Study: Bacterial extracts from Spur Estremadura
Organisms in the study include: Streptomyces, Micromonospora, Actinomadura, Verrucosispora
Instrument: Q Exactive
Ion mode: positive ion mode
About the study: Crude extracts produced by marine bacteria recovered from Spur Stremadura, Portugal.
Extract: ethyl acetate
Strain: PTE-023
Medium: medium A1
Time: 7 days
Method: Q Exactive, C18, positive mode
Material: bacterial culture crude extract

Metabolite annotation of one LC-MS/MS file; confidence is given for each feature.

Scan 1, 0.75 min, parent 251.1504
(251.150,100) (C12H19N4O2+ precursor) / (223.155,41) (C11H19N4O+ (loss of CO)) / (122.071,21) (C6H8N3+ (loss of C6H11NO2)) / (110.071,12) (C5H8N3+ (loss of C7H11NO2)) /
(124.087,12) (C6H10N3+ (loss of C6H9NO2)) / (123.079,10) (C6H9N3+•) / (81.045,10) (C4H5N2+ (loss of C8H14N2O2)) / (178.134,6) (C10H16N3+ (loss of C2H3NO2)) /
(112.076,5) (C6H10NO+ (loss of C6H9N3O)) / (166.061,5) (C7H8N3O2+ (loss of C5H11N)) / (102.092,4) (C5H12NO+ (loss of C7H7N3O)) / (206.129,4) (C11H16N3O+ (loss of CH3NO)) /
(144.048,3) / (121.084,3) / (120.081,3) (C8H10N+ (loss of C4H9N3O2)) / (113.079,3) /
(86.097,2) (C5H12N+ (loss of C7H7N3O2)) / (146.117,2) / (108.045,2) / (234.124,1) /
(233.140,1)
Interpretation: Tentative composition C12H19N4O2+.
Possible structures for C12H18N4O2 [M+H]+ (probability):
  CC(=CCCO)N(C=O)Cc1cnc(C)nc1N (0.20)
  Cyclo(histidyl-leucyl), CC(C)CC1NC(=O)C(Cc2cnc[nH]2)NC1=O (0.12)
  something else (0.68)

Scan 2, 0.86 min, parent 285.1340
(285.134,100) (C15H17N4O2+ precursor) / (110.071,52) (C5H8N3+ (loss of C10H9NO2)) / (212.118,25) (C13H14N3+ (loss of C2H3NO2)) / (136.112,19) (C9H14N+ (loss of C6H3N3O2)) /
(80.948,19) / (112.076,18) (C6H10NO+ (loss of C9H7N3O)) / (176.074,16) / (257.139,15) (C14H17N4O+ (loss of CO)) /
(130.065,14) (C9H8N+ (loss of C6H9N3O2)) / (166.061,14) (C7H8N3O2+ (loss of C8H9N)) / (131.068,12) / (120.081,12) (C8H10N+ (loss of C7H7N3O2)) /
(227.046,10) / (268.107,9) (C15H14N3O2+ (loss of NH3)) / (221.104,8) (C10H13N4O2+ (loss of C5H4)) / (240.072,7) /
(91.054,6) (C7H7+ (loss of C8H10N4O2)) / (83.061,6) (C4H7N2+) / (142.032,4) / (155.054,4) /
(257.020,3) / (159.047,3) / (82.053,3) / (123.080,3) /
(223.046,3) / (138.066,2) (C6H8N3O+ (loss of C9H9NO)) / (213.967,2) / (217.019,2)
Interpretation: Tentative composition C15H17N4O2+.
Possible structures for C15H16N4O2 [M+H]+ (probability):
  CYCLO(-HIS-PHE), O=C1NC(Cc2cnc[nH]2)C(=O)NC1Cc1ccccc1 (0.18)
  something else (0.82)

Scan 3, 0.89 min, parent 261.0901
(197.092,100) (C9H13N2O3+ (loss of CH4OS)) / (120.081,10) (C8H10N+ (loss of C2H7NO4S)) / (261.090,8) (C10H17N2O4S+ precursor) / (141.066,7) (C6H9N2O2+ (loss of C4H8O2S)) /
(86.061,6) (C4H8NO+ (loss of C6H9NO3S))
Interpretation: Ion C10H17N2O4S+, likely [M+H]+ of C10H16N2O4S; structure open.

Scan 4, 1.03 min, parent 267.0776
(267.077,100) (C10H16N2NaO3S+ precursor) / (203.079,48) (C9H12N2NaO2+ (loss of CH4OS)) / (122.071,12) / (176.056,3) /
(146.044,2) / (124.087,2)
Interpretation: Ion C10H16N2NaO3S+, likely [M+Na]+ of C10H16N2O3S; structure open. This ion alone may not settle the call.

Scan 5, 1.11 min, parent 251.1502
(251.150,100) (C12H19N4O2+ precursor) / (223.155,45) (C11H19N4O+ (loss of CO)) / (122.071,25) (C6H8N3+ (loss of C6H11NO2)) / (124.087,14) (C6H10N3+ (loss of C6H9NO2)) /
(123.079,12) (C6H9N3+•) / (81.045,12) (C4H5N2+ (loss of C8H14N2O2)) / (102.092,4) (C5H12NO+ (loss of C7H7N3O)) / (206.129,4) (C11H16N3O+ (loss of CH3NO)) /
(110.072,4) (C5H8N3+ (loss of C7H11NO2)) / (178.134,2) (C10H16N3+ (loss of C2H3NO2)) / (112.076,2)
Interpretation: Ion C12H19N4O2+, likely [M+H]+ of C12H18N4O2; structure open. Class: Diazines.
Possible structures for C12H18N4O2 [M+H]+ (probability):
  CC(=CCCO)N(C=O)Cc1cnc(C)nc1N (0.19)
  CCC(=O)C(C)N(C=O)Cc1cnc(C)nc1N (in silico) (0.09)
  something else (0.72)

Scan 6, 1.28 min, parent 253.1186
(194.081,100) (C10H12NO3+ (loss of C2H5NO)) / (253.118,99) (C12H17N2O4+ precursor) / (152.070,86) (C8H10NO2+ (loss of C4H7NO2)) / (182.081,20) (C9H12NO3+ (loss of C3H5NO)) /
(151.086,16) (C8H11N2O+ (loss of C4H6O3)) / (98.984,12) / (193.098,12) (C10H13N2O2+ (loss of C2H4O2)) / (122.071,10) /
(235.154,10) / (144.102,8) (C7H14NO2+ (loss of C5H3NO2)) / (134.060,7) (C8H8NO+ (loss of C4H9NO3)) / (156.102,7) (C8H14NO2+ (loss of C4H3NO2)) /
(181.109,6) / (124.076,5) (C7H10NO+ (loss of C5H7NO3)) / (96.081,5) (C6H10N+ (loss of C6H7NO4)) / (211.107,5) /
(139.098,5) / (208.101,4) / (81.045,4)
Interpretation: Ion C12H17N2O4+, likely [M+H]+ of C12H16N2O4; structure open.
Possible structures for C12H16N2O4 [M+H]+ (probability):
  CC(=O)NCc1c(COC(C)=O)cnc(C)c1O (in silico) (0.20)
  CC(=O)NCc1c(CO)cnc(C)c1OC(C)=O (0.03)
  something else (0.77)

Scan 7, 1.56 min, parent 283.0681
(283.068,100) (C11H15N4OS2+ precursor) / (122.071,85) (C6H8N3+ (loss of C5H7NOS2)) / (123.079,79) (C6H9N3+•) / (265.057,19) (C11H13N4S2+ (loss of H2O)) /
(143.993,5) (C5H6NS2+ (loss of C6H9N3O)) / (162.004,4) (C5H8NOS2+ (loss of C6H7N3)) / (81.045,3) / (160.075,3)
Interpretation: Ion C11H15N4OS2+, likely [M+H]+ of C11H14N4OS2; structure open.
Possible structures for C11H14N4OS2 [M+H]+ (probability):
  Cc1ncc(Cn2c(C)c(CO)sc2=S)c(N)n1 (in silico) (0.23)
  something else (0.77)

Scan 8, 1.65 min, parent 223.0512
(223.051,100) (C8H12N2NaO2S+ precursor) / (159.053,67) (C7H8N2NaO+ (loss of CH4OS)) / (136.076,13) (C8H10NO+ (loss of H2NNaOS)) / (140.962,12) /
(158.972,11) / (130.030,9) (C3H9NNaOS+ (loss of C5H3NO)) / (112.967,7) (C2H2NaO2S+ (loss of C6H10N2)) / (178.087,6) /
(87.044,6) (C4H7O2+ (loss of C4H5N2NaS)) / (205.133,6) / (182.078,5) / (96.972,4) (C2H2NaOS+ (loss of C6H10N2O)) /
(88.048,4) / (156.009,4) (C4H7NNaO2S+ (loss of C4H5N)) / (163.085,4) (C7H12N2NaO+ (loss of COS)) / (181.097,3) /
(164.106,3) / (129.139,3) / (195.113,3) / (160.061,3) /
(199.996,2) / (130.977,2) / (205.097,2)
Interpretation: Ion C8H12N2NaO2S+, likely [M+Na]+ of C8H12N2O2S; structure open.
Possible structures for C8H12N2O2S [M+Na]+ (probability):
  C[S+]([O-])CCNC(=O)c1ccc[nH]1 (in silico) (0.18)
  something else (0.82)

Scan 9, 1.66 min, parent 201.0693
(137.071,100) (C7H9N2O+ (loss of CH4OS)) / (94.029,25) (C5H4NO+ (loss of C3H9NOS)) / (100.076,10) (C5H10NO+ (loss of C3H3NOS)) / (134.027,4) (C4H8NO2S+ (loss of C4H5N)) /
(108.048,4)
Interpretation: Composition C8H13N2O2S+; not identified further.

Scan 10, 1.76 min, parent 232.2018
(187.144,100) (C9H19N2O2+ (loss of C2H7N)) / (145.133,51) (C7H17N2O+ (loss of C4H9NO)) / (128.107,40) (C7H14NO+ (loss of C4H12N2O)) / (86.097,29) (C5H12N+ (loss of C6H14N2O2)) /
(169.134,6) (C9H17N2O+ (loss of C2H9NO))
Interpretation: Ion C11H26N3O2+, likely [M+NH4]+ of C11H22N2O2; structure open. Class: Carboxylic acids and derivatives.

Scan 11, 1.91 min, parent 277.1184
(136.076,100) (C8H10NO+ (loss of C6H7NO3)) / (277.118,95) (C14H17N2O4+ precursor) / (86.060,35) (C4H8NO+ (loss of C10H9NO3)) / (107.049,17) (C7H7O+ (loss of C7H10N2O3)) /
(231.112,12) (C13H15N2O2+ (loss of CH2O2)) / (171.076,9) (C7H11N2O3+ (loss of C7H6O)) / (253.880,9) / (249.123,9) (C13H17N2O3+ (loss of CO)) /
(114.055,7) (C5H8NO2+ (loss of C9H9NO2)) / (87.044,7) (C4H7O2+ (loss of C10H10N2O2)) / (147.044,6) (C9H7O2+ (loss of C5H10N2O2)) / (197.891,5) /
(125.071,5) (C6H9N2O+ (loss of C8H8O3)) / (203.118,5) (C12H15N2O+ (loss of C2H2O3)) / (119.049,4) / (170.068,4) /
(88.048,3) / (186.092,3) / (161.107,3)
Interpretation: Composition C14H17N2O4+; not identified further.

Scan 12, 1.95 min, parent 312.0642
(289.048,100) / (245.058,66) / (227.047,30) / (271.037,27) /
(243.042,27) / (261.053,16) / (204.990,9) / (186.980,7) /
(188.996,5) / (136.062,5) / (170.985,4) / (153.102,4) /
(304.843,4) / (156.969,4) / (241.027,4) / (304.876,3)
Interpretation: Not annotated.

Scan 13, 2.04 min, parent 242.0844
(178.086,100) (C10H12NO2+ (loss of CH4OS)) / (107.049,19) (C7H7O+ (loss of C4H9NO2S)) / (197.115,19) / (90.038,10) (C3H8NS+ (loss of C8H8O3)) /
(108.048,9) (C3H10NOS+ (loss of C8H6O2)) / (225.123,6) / (86.097,6) (C5H12N+ (loss of C6H4O3S)) / (242.085,4) (C11H16NO3S+ precursor) /
(224.074,3)
Interpretation: Ion C11H16NO3S+, likely [M+H]+ of C11H15NO3S; structure open. Class: Benzene and substituted derivatives.
Possible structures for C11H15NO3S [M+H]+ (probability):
  CS(=O)CCNC(=O)Cc1ccc(O)cc1 (in silico) (0.16)
  2-(3-hydroxyphenyl)-N-(2-methylsulfinylethyl)acetamide, CS(=O)CCNC(=O)Cc1cccc(O)c1 (0.03)
  something else (0.81)

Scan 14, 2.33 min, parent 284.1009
(212.118,100) / (284.101,95) (C13H15N3NaO3+ precursor) / (148.076,88) (C9H10NO+ (loss of C4H5N2NaO2)) / (119.061,23) (C7H7N2+ (loss of C6H8NNaO3)) /
(130.065,21) (C9H8N+ (loss of C4H7N2NaO3)) / (195.092,16) (C13H11N2+ (loss of H4NNaO3)) / (94.066,15) (C6H8N+ (loss of C7H7N2NaO3)) / (220.113,4) /
(127.944,3) / (158.060,3) / (266.126,3)
Interpretation: Composition C13H15N3NaO3+; not identified further. This ion alone may not settle the call.

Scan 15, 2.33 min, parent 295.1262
(163.086,100) (C9H11N2O+ (loss of C3H9NaO4)) / (167.093,79) / (139.098,20) / (90.977,19) /
(122.072,11) / (295.125,10) (C12H20N2NaO5+ precursor) / (129.037,10) / (158.964,7) /
(81.046,5) (C4H5N2+) / (190.086,4) (C11H12NO2+ (loss of CH8NNaO3)) / (148.025,4) (C4H6NO5+ (loss of C8H14NNa)) / (136.062,3) /
(161.107,3) / (130.065,3)
Interpretation: Composition C12H20N2NaO5+; not identified further. This ion alone may not settle the call.

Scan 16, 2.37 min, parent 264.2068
(112.076,100) (C6H10NO+ (loss of C9H16N2)) / (134.096,56) (C9H12N+ (loss of C6H14N2O)) / (264.207,41) (C15H26N3O+ precursor) / (108.081,20) (C7H10N+ (loss of C8H16N2O)) /
(200.068,17) / (169.133,13) (C9H17N2O+ (loss of C6H9N)) / (123.079,11) (C6H9N3+•) / (124.084,7) /
(201.076,6) / (247.098,6) / (153.139,5) (C9H17N2+ (loss of C6H9NO)) / (198.132,4) /
(198.113,4) / (205.087,4)
Interpretation: Composition C15H26N3O+; not identified further.

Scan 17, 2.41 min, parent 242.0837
(178.086,100) (C10H12NO2+ (loss of CH4OS)) / (225.123,41) / (86.097,29) (C5H12N+ (loss of C6H4O3S)) / (197.129,27) /
(197.116,24) / (107.049,14) (C7H7O+ (loss of C4H9NO2S)) / (84.045,12) (C4H6NO+ (loss of C7H10O2S)) / (90.038,9) (C3H8NS+ (loss of C8H8O3)) /
(129.066,7) / (108.048,7) (C3H10NOS+ (loss of C8H6O2)) / (141.066,4) / (242.085,4) (C11H16NO3S+ precursor)
Interpretation: Ion C11H16NO3S+, likely [M+H]+ of C11H15NO3S; structure open.
Possible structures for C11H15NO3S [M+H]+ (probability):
  CS(=O)CCNC(=O)Cc1ccc(O)cc1 (in silico) (0.16)
  2-(3-hydroxyphenyl)-N-(2-methylsulfinylethyl)acetamide, CS(=O)CCNC(=O)Cc1cccc(O)c1 (0.03)
  something else (0.81)

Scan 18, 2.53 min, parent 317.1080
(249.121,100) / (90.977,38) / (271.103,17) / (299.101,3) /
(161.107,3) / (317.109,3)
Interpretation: Unknown.

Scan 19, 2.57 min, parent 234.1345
(150.077,100) (C6H8N5+ (loss of C5H8O)) / (234.135,31) (C11H16N5O+ precursor) / (129.115,17) / (87.045,16) /
(123.079,12) (C6H9N3+•) / (216.124,11) (C11H14N5+ (loss of H2O)) / (120.110,8) / (199.180,5) /
(142.123,5) / (174.113,5) / (111.104,5) / (181.170,4) /
(199.098,4) / (162.077,3)
Interpretation: Ion C11H16N5O+, likely [M+H]+ of C11H15N5O; structure open.
Possible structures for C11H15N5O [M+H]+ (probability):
  2-methyl-4-[(9-methylpurin-6-yl)amino]but-2-en-1-ol, CC(=CCNc1ncnc2c1ncn2C)CO (0.30)
  2-methyl-4-[(7-methylpurin-6-yl)amino]but-2-en-1-ol, CC(=CCNc1ncnc2ncn(C)c12)CO (0.04)
  CC(=CCNc1ncn(C)c2ncnc1-2)CO (in silico) (0.04)
  CC(=CCN(C)c1ncnc2nc[nH]c12)CO (in silico) (0.03)
  something else (0.59)

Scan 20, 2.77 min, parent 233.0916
(100.040,100) (C4H6NO2+ (loss of C8H7NO)) / (191.081,56) (C10H11N2O2+ (loss of C2H2O)) / (134.060,50) (C8H8NO+ (loss of C4H5NO2)) / (174.055,30) (C10H8NO2+ (loss of C2H5NO)) /
(233.092,27) (C12H13N2O3+ precursor) / (173.071,24) (C10H9N2O+ (loss of C2H4O2)) / (146.060,21) (C9H8NO+ (loss of C3H5NO2)) / (173.092,13) /
(87.045,8) (C4H7O2+ (loss of C8H6N2O)) / (187.086,7) (C11H11N2O+ (loss of CH2O2)) / (215.081,7) (C12H11N2O2+ (loss of H2O)) / (121.076,5) (C7H9N2+ (loss of C5H4O3)) /
(173.107,3) / (161.107,3)
Interpretation: Composition C12H13N2O3+; not identified further.

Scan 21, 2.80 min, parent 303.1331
(152.070,100) (C8H10NO2+ (loss of C8H9NO2)) / (303.134,25) (C16H19N2O4+ precursor) / (134.060,24) (C8H8NO+ (loss of C8H11NO3)) / (169.097,21) (C8H13N2O2+ (loss of C8H6O2)) /
(285.123,12) (C16H17N2O3+ (loss of H2O)) / (262.126,12) / (136.076,4) / (137.079,3) /
(140.070,3)
Interpretation: Composition C16H19N2O4+; not identified further.

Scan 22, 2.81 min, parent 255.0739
(98.060,100) (C5H8NO+ (loss of C7H4NNaO2)) / (255.074,79) (C12H12N2NaO3+ precursor) / (126.055,41) (C6H8NO2+ (loss of C6H4NNaO)) / (209.128,23) /
(237.124,17) / (213.922,10) / (195.113,10) / (151.087,9) (C8H11N2O+ (loss of C4HNaO2)) /
(84.081,7) / (177.102,6) / (87.045,6) (C4H7O2+ (loss of C8H5N2NaO)) / (227.084,6) /
(173.071,4) (C10H9N2O+ (loss of C2H3NaO2)) / (88.048,4)
Interpretation: Ion C12H12N2NaO3+, likely [M+Na]+ of C12H12N2O3; structure open. This ion alone may not settle the call.
